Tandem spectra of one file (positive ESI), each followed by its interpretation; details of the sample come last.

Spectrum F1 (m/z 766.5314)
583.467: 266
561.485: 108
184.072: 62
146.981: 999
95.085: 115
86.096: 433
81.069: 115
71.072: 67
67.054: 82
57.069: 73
C41H78NNaO8P+; most likely C41H78NO8P as [M+Na]+. No structure assigned. Class: Glycerophospholipids. Confidence 0.98. Retention 1016 s.

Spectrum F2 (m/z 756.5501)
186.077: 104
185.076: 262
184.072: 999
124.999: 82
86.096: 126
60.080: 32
Lipid: PC 34:3 (C42H78NO8P, [M+H]+). Retention 1018 s.

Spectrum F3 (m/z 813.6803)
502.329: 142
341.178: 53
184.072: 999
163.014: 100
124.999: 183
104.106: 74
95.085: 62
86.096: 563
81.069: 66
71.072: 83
Fragments: 184.072 C5H15NO4P+, 163.014 C5H8O4P+, 124.999 C2H6O4P+, 86.096 C5H12N+. Lipid: SM 42:2;O2 (C47H93N2O6P, [M+H]+). Retention 1019 s.

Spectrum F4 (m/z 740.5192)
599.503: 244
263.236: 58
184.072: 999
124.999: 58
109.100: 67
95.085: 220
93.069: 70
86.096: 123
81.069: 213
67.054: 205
Ion formula C41H75NO8P+; adduct and structure open. Class: Glycerophospholipids. Confidence 1.00. Retention 1020 s.

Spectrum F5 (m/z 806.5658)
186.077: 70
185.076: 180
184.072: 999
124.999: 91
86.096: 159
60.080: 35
Fragments are those of a phosphatidylcholine. Mass fits PC 38:6, C46H80NO8P, as [M+H]+. Only the total of carbons and double bonds is known. Retention 1024 s.

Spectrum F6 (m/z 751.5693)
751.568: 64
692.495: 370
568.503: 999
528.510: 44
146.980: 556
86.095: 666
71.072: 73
C41H81N2NaO6P+; most likely C41H81N2O6P as [M+Na]+. No structure assigned. Class: Sphingolipids. Confidence 0.98. Retention 1025 s.

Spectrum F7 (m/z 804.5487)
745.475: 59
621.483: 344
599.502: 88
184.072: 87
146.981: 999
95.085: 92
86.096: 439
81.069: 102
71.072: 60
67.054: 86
Fragment formulas: 621.483 C41H65O4+, 146.981 C2H5NaO4P+, 86.096 C5H12N+, 81.069 C6H9+. C44H80NNaO8P+; most likely C44H80NO8P as [M+Na]+. No structure assigned. Class: Glycerophospholipids. Confidence 0.95. Retention 1026 s.

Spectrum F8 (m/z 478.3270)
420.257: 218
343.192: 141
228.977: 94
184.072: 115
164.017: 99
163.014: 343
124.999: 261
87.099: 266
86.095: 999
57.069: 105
Lipid LPC 16:0 (C24H50NO7P, [M+H-H2O]+); chains and positions are not fixed. Confidence 0.91. Retention 1035 s.

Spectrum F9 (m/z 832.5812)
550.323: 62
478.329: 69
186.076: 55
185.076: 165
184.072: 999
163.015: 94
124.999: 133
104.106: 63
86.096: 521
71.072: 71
PC 40:7, C48H82NO8P, [M+H]+; phosphatidylcholine by its class-specific fragments. Only the total of carbons and double bonds is known. Retention 1039 s.

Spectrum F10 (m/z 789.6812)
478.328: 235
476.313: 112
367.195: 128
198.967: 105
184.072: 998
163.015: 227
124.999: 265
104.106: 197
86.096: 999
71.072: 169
Lipid: SM 40:0;O2 (C45H93N2O6P, [M+H]+). Sum composition; the individual chains are not resolved. Retention 1042 s.

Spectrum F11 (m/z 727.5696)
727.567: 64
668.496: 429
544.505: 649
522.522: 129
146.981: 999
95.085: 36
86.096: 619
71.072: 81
C39H81N2NaO6P+; most likely C39H81N2O6P as [M+Na]+. No structure assigned. Confidence 0.90. Retention 1044 s.

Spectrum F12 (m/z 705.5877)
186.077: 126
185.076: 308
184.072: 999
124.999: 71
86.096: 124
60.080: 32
sphingomyelin; SM 34:0;O2; C39H81N2O6P; [M+H]+. Retention 1044 s.

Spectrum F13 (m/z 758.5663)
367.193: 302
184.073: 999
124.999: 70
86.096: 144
PC 34:2, C42H80NO8P, [M+H]+; phosphatidylcholine by its class-specific fragments. Sum composition; the individual chains are not resolved. Retention 1045 s.

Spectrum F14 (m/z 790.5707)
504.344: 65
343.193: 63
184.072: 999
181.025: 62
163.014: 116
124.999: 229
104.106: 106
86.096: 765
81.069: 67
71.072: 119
ether phosphatidylcholine; PC O-38:7; C46H80NO7P; [M+H]+. Sum composition; the individual chains are not resolved. Retention 1051 s.

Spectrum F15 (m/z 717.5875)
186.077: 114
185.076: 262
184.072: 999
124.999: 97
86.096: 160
[M+H]+ of SM 35:1;O2, C40H81N2O6P (rule-based lipid annotation). Retention 1052 s.

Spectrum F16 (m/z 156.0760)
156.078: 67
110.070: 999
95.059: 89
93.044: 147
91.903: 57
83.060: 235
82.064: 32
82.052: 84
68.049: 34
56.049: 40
[M+H]+, C6H9N3O2, NC(Cc1cnc[nH]1)C(=O)O, histidine [level 2] No standard was run, so an isomer is possible. Compound class: Organic acids and derivatives / Carboxylic acids and derivatives. Retention 1056 s.

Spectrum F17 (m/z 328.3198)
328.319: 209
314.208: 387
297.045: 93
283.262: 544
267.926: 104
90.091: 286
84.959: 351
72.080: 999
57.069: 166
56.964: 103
C20H42NO2+; most likely C20H41NO2 as [M+H]+. No structure assigned. Class: Fatty Acyls. Confidence 0.91. Retention 1065 s.
Ranked candidates for C20H41NO2 [M+H]+: 2-(dimethylamino)ethyl hexadecanoate, CCCCCCCCCCCCCCCC(=O)OCCN(C)C: 16%; 1-(dimethylamino)ethyl hexadecanoate, CCCCCCCCCCCCCCCC(=O)OC(C)N(C)C: 9%; something else: 75%

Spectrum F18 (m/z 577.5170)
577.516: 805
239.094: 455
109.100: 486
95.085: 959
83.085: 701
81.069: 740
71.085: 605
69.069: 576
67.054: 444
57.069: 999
Ion formula C37H69O4+; adduct and structure open. Class: Glycerolipids. Confidence 0.99. Retention 1069 s.

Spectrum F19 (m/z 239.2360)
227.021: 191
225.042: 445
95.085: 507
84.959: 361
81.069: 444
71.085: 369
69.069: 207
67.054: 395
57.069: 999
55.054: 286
Ion formula C16H31O+; adduct and structure open. Class: Fatty Acyls. Confidence 1.00. Retention 1085 s.

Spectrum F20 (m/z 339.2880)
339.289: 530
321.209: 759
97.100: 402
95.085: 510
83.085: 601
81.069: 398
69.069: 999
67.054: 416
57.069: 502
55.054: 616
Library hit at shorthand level: MG 18:1 | C21H40O4 | [M+H-H2O]+. The chain is known only by its carbons and double bonds. Belongs to monoacylglycerol. Retention 1114 s.

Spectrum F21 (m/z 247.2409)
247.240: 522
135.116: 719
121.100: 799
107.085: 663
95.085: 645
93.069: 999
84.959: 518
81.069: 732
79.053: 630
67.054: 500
Ion formula C18H31+; adduct and structure open. May be an in-source fragment. Confidence 1.00. Retention 1131 s.

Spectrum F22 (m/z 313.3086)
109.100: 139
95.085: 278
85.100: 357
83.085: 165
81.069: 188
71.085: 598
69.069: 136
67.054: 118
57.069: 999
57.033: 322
C20H41O2+; most likely C20H40O2 as [M+H]+. No structure assigned. Confidence 0.93. Retention 1139 s.
Ranked candidates for C20H40O2 [M+H]+: eicosanoate, CCCCCCCCCCCCCCCCCCCC(=O)O: 13%; Butyl palmitate, CCCCCCCCCCCCCCCC(=O)OCCCC: 9%; Isobutyl palmitate, CCCCCCCCCCCCCCCC(=O)OCC(C)C: 5%; ethyl stearate, CCCCCCCCCCCCCCCCCC(=O)OCC: 4%; heptadecyl propanoate, CCCCCCCCCCCCCCCCCOC(=O)CC: 3%; something else: 66%

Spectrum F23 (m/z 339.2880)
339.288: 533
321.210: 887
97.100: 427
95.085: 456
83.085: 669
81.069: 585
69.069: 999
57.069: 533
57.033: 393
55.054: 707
C21H39O3+; most likely C21H40O4 as [M+H-H2O]+. No structure assigned. Class: Glycerolipids. Confidence 0.94. Retention 1185 s.

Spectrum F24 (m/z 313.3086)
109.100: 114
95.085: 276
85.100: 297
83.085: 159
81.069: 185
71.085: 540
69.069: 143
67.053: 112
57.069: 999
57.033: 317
C20H41O2+; most likely C20H40O2 as [M+H]+. No structure assigned. Confidence 0.93. Retention 1251 s.
Ranked candidates for C20H40O2 [M+H]+: eicosanoate, CCCCCCCCCCCCCCCCCCCC(=O)O: 13%; Butyl palmitate, CCCCCCCCCCCCCCCC(=O)OCCCC: 9%; Isobutyl palmitate, CCCCCCCCCCCCCCCC(=O)OCC(C)C: 5%; ethyl stearate, CCCCCCCCCCCCCCCCCC(=O)OCC: 4%; heptadecyl propanoate, CCCCCCCCCCCCCCCCCOC(=O)CC: 3%; something else: 66%

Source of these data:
Organism or sample type: Homo sapiens
MS platform: Orbitrap Fusion Lumos
Extract: cold ethanol protein precipitation
Method: C18 HSS T3, positive mode
Group: suite 1 material B
Material: plasma (NIST RM 8231 suite)
Study: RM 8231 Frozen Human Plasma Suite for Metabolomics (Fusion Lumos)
